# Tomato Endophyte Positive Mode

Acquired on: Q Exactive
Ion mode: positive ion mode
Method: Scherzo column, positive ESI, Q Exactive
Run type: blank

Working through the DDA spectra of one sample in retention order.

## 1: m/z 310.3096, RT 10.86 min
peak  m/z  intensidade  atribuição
1  71.0858  7
2  81.0701  30  C6H9+
3  83.0857  39  C6H11+
4  85.1013  7  C6H13+
5  86.0603  6  C4H8NO+
6  93.0701  17  C7H9+
7  95.0856  34  C7H11+
8  97.0650  17  C6H9O+
9  97.1014  43  C7H13+
10  100.0756  15  C5H10NO+
11  107.0854  16  C8H11+
12  109.1014  17  C8H13+
13  111.0801  6  C7H11O+ (C13H29N lost)
14  111.1169  21  C8H15+ (C12H25NO lost)
15  114.0916  15  C6H12NO+ (C14H28 lost)
16  121.1014  18  C9H13+ (C11H27NO lost)
17  123.1167  7  C9H15+ (C11H25NO lost)
18  125.0958  5  C8H13O+ (C12H27N lost)
19  128.1067  7  C7H14NO+ (C13H26 lost)
20  135.1170  8  C10H15+ (C10H25NO lost)
21  142.1223  5  C8H16NO+ (C12H24 lost)
22  149.1323  14  C11H17+ (C9H23NO lost)
23  246.1129  18
24  275.2724  25  C20H35+ (H2O + NH3 lost)
25  286.9203  7
26  292.1176  15
27  293.2848  32  C20H37O+ (NH3 lost)
28  310.3074  100  precursor
Result: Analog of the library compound (NCCCCCCCCCCCCCCCC(=O)C1CCCCC1); mass difference -28.0313, -C2H4. Likely C20H39NO, observed as [M+H]+. Reads as C2H4 fewer (chain two carbons shorter). The link is tentative.

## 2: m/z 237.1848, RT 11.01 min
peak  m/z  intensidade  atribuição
1  81.0700  18  C6H9+ (C9H16O2 lost)
2  83.0857  10  C6H11+ (C9H14O2 lost)
3  85.0649  11  C5H9O+ (C10H16O lost)
4  91.0543  15  C7H7+ (C8H18O2 lost)
5  93.0700  13  C7H9+ (C8H16O2 lost)
6  95.0855  49  C7H11+ (C8H14O2 lost)
7  107.0856  41  C8H11+ (C7H14O2 lost)
8  109.1012  53  C8H13+ (C7H12O2 lost)
9  111.0806  24  C7H11O+ (C8H14O lost)
10  119.0856  11  C9H11+ (C6H14O2 lost)
11  121.1012  57  C9H13+ (C6H12O2 lost)
12  123.0805  24  C8H11O+ (C7H14O lost)
13  133.1012  11  C10H13+ (C5H12O2 lost)
14  135.1167  18  C10H15+ (C5H10O2 lost)
15  137.0960  78  C9H13O+ (C6H12O lost)
16  151.1116  42  C10H15O+ (C5H10O lost)
17  159.1169  13  C12H15+ (C3H10O2 lost)
18  161.1324  45  C12H17+ (C3H8O2 lost)
19  163.1124  12  C11H15O+ (C4H10O lost)
20  175.1483  23  C13H19+ (C2H6O2 lost)
21  177.1277  27  C12H17O+ (C3H8O lost)
22  177.1638  38  C13H21+ (C2H4O2 lost)
23  179.1430  40  C12H19O+ (C3H6O lost)
24  201.1634  16  C15H21+ (2 H2O lost)
25  209.1169  24
26  213.9231  13
27  219.1746  47  C15H23O+ (H2O lost)
28  237.1848  100  precursor
Result: Composition C15H25O2+; not identified further. Class: Prenol lipids.

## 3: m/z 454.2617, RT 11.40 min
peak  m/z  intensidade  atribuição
1  83.0856  33  C6H11+
2  86.0059  36  C3H4NS+
3  93.0698  21  C7H9+
4  95.0853  20  C7H11+
5  105.0699  9  C8H9+
6  107.0857  19  C8H11+
7  109.1013  9  C8H13+
8  119.0855  9  C9H11+
9  121.1013  15  C9H13+
10  122.0270  41  C3H8NO2S+
11  125.1328  9  C9H17+
12  131.0858  9  C10H11+
13  132.0114  100  C4H6NO2S+
14  133.1012  11  C10H13+
15  145.1010  13  C11H13+
16  147.1167  10  C11H15+
17  149.1327  41  C11H17+
18  173.0961  13  C12H13O+
19  191.1066  21  C12H15O2+
20  219.2108  11  C16H27+
21  315.2312  90  C21H31O2+ (C3H9NO3S lost)
22  319.2082  23  C20H31OS+ (C4H9NO4 lost)
23  333.2424  19  C21H33O3+ (C3H7NO2S lost)
24  365.2144  44  C21H33O3S+ (C3H7NO2 lost)
25  390.2463  13  C23H36NO2S+ (CH2O2 + H2O lost)
26  418.2410  9  C24H36NO3S+ (2 H2O lost)
27  436.2534  46
28  454.2632  65  precursor
Result: Composition C24H40NO5S+; not identified further.
Chance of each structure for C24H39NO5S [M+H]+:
- CC(C)C(C)C=CC(C)C1CCC2C(C(SCC(N)C(=O)O)C(=O)O)C(=O)CCC12C (in silico) 12%
- not listed 88%

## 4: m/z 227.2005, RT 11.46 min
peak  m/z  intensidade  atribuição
1  71.0858  5  C5H11+ (C9H16O2 lost)
2  73.0651  5  C4H9O+ (C10H18O lost)
3  79.0543  4  C6H7+ (C8H20O2 lost)
4  81.0700  30  C6H9+ (C8H18O2 lost)
5  83.0856  27  C6H11+ (C8H16O2 lost)
6  85.0649  19  C5H9O+ (C9H18O lost)
7  90.9766  15
8  93.0698  16  C7H9+ (C7H18O2 lost)
9  95.0855  100  C7H11+ (C7H16O2 lost)
10  97.1013  9  C7H13+ (C7H14O2 lost)
11  99.0804  11  C6H11O+ (C8H16O lost)
12  107.0856  38  C8H11+ (C6H16O2 lost)
13  109.1012  98  C8H13+ (C6H14O2 lost)
14  111.1171  8  C8H15+ (C6H12O2 lost)
15  113.0347  5
16  121.1011  59  C9H13+ (C5H14O2 lost)
17  123.0806  5  C8H11O+ (C6H16O lost)
18  123.1167  36  C9H15+ (C5H12O2 lost)
19  125.0963  6  C8H13O+ (C6H14O lost)
20  127.1118  7  C8H15O+ (C6H12O lost)
21  135.1167  45
22  139.1118  7  C9H15O+ (C5H12O lost)
23  149.1325  45  C11H17+ (C3H10O2 lost)
24  151.1481  75  C11H19+ (C3H8O2 lost)
25  153.1269  4  C10H17O+ (C4H10O lost)
26  191.1794  58  C14H23+ (2 H2O lost)
27  209.1903  4  C14H25O+ (H2O lost)
28  227.2007  9  precursor
Result: Composition C14H27O2+; not identified further.

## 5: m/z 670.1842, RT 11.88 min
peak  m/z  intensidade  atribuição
1  73.9033  2
2  81.0126  2
3  98.8991  2
4  205.1589  2
5  251.0163  2
6  289.9003  3
7  297.1530  3
8  392.2762  2
9  490.1251  4
10  491.1298  3
11  520.1316  15
12  535.1543  3
13  546.1473  9
14  547.1201  5  C27H27BrF3N2O2+ (C2H9N3O3 lost)
15  550.1443  9  C27H29BrN5O3+ (C2H7F3O2 lost)
16  564.1584  4
17  565.1595  3
18  566.1389  3
19  576.1575  6
20  592.1528  100  C27H30BrF3N5O2+ (C2H6O3 lost)
21  610.1613  13  C27H33BrF2N4O5+•
22  611.1666  4
23  620.1447  5
24  652.1738  42  C29H34BrF3N5O4+ (H2O lost)
25  670.1776  4  precursor
Result: Formula C29H35BrF3N5O5 ([M+H]+), rings plus double bonds: 13. No structure assigned.

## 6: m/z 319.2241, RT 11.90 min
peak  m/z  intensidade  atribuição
1  71.0858  1  C5H11+
2  79.0545  3  C6H7+
3  81.0699  15  C6H9+
4  89.0597  2
5  91.0541  2  C7H7+
6  93.0699  2  C7H9+
7  94.0922  1
8  95.0855  12  C7H11+
9  96.9949  1
10  107.0850  2  C8H11+
11  109.1012  5  C8H13+
12  123.1168  2  C9H15+ (C9H17NaO3 lost)
13  135.0814  1  C9H11O+ (C9H21NaO2 lost)
14  137.1322  2  C10H17+ (C8H15NaO3 lost)
15  175.1110  1  C12H15O+ (C6H17NaO2 lost)
16  186.0984  1
17  273.1836  2
18  319.2240  100  precursor
Result: Composition C18H32NaO3+; not identified further. This ion alone may not settle the call.

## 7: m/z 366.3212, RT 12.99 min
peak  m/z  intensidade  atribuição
1  71.0185  2
2  71.0857  22  C5H11+
3  71.9280  2
4  83.0857  3
5  85.1013  22  C6H13+
6  89.0597  100
7  107.0704  13  C4H11O3+
8  133.0860  46
9  151.0966  10  C6H15O4+
10  177.1124  10
11  195.1229  57  C8H19O5+ (C11H25N lost)
12  325.1418  5
13  349.2954  33  C19H41O5+ (NH3 lost)
Result: Likely formula C19H40O5 ([M+NH4]+, ion C19H44NO5+). Class: Organooxygen compounds.
Chance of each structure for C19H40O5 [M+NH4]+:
- 2-[2-[2-(2-undecoxyethoxy)ethoxy]ethoxy]ethanol, CCCCCCCCCCCOCCOCCOCCOCCO 49%
- not listed 51%

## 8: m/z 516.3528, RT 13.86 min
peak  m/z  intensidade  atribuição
1  71.0859  29  C5H11+
2  85.1013  15  C6H13+
3  87.0442  58  C4H7O2+
4  89.0598  18
5  93.0697  7  C7H9+
6  103.0390  100  C4H7O3+
7  107.0856  5  C8H11+
8  119.0857  5  C9H11+
9  121.0649  32  C8H9O+
10  131.0703  35  C6H11O3+
11  133.0857  14
12  135.0805  23  C9H11O+
13  147.0653  9  C6H11O4+
14  147.0803  6  C10H11O+
15  149.0969  7  C10H13O+
16  165.0912  19  C10H13O2+
17  175.0974  7  C8H15O4+
18  179.1068  9  C11H15O2+
19  191.0915  5  C8H15O5+
20  209.1174  7  C12H17O3+
21  221.1181  11  C13H17O3+
22  235.1181  5  C10H19O6+
23  241.1434  29  C13H21O4+
24  247.2052  12  C17H27O+
25  262.2529  24  C18H32N+
26  291.2319  13  C19H31O2+
27  373.1859  26  C18H29O8+ (C9H21N lost)
28  447.3466  10
Result: Composition C27H50NO8+; not identified further.

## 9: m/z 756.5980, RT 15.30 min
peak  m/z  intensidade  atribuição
1  79.0545  5  C6H7+
2  81.0702  5  C6H9+
3  82.0655  3
4  83.0855  4  C6H11+
5  91.0541  3
6  93.0701  3
7  94.0649  4
8  95.0854  8  C7H11+
9  96.0808  5  C6H10N+
10  105.0701  5  C8H9+
11  107.0857  4
12  108.0809  5  C7H10N+
13  111.1174  3
14  119.0855  9  C9H11+
15  133.1007  4
16  147.1171  5  C11H15+
17  247.2422  2
18  259.2410  24
19  276.2681  100  C19H34N+
20  294.2782  5  C19H36NO+
21  300.2899  8  C18H38NO2+
22  320.1597  3
23  396.3470  8  C24H46NO3+
24  413.4275  3
25  423.1516  3
26  558.5254  24  C37H68NO2+ (C6H14O7 lost)
27  560.5476  3
28  576.5345  12  C37H70NO3+ (C6H12O6 lost)
Result: Likely formula C43H81NO9 ([M+H]+, ion C43H82NO9+). Class: Sphingolipids.
